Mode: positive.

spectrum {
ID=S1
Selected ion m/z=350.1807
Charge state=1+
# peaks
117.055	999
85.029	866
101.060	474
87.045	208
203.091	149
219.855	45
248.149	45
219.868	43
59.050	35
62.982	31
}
Ion formula probably C15H28NO8+. (p = 0.73). tR 119 s. Collision energy 35.
Annotated peaks: 203.091 = C9H15O5+; 117.055 = C5H9O3+; 101.060 = C5H9O2+; 87.045 = C4H7O2+; 85.029 = C4H5O2+

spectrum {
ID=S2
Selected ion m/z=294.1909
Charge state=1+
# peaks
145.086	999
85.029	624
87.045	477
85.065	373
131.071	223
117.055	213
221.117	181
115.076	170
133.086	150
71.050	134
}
Ion formula C13H28NO6+; adduct and structure open. (p = 0.94). tR 118 s. Collision energy 35.
Annotated peaks: 145.086 = C7H13O3+; 133.086 = C6H13O3+; 131.071 = C6H11O3+; 117.055 = C5H9O3+; 115.076 = C6H11O2+; 87.045 = C4H7O2+; 85.065 = C5H9O+; 85.029 = C4H5O2+; 71.050 = C4H7O+

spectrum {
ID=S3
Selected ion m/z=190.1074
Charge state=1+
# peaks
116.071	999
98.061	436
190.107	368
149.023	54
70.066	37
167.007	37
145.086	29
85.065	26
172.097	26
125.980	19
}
Ion formula C8H16NO4+; adduct and structure open. Class: Carboxylic acids and derivatives. (p = 1.00). tR 115 s. Collision energy 35.
Annotated peaks: 190.107 = C8H16NO4+ precursor; 116.071 = C5H10NO2+; 98.061 = C5H8NO+

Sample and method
Mass spectrometer: Q Exactive
This injection: material: standard mix of compounds in water; run type: standard; method: HILIC positive mode DDA; sample source: Standards; chromatography: HILIC; SeQuant ZIC- pHILIC (150 x 2.1mm,5um)
Dataset: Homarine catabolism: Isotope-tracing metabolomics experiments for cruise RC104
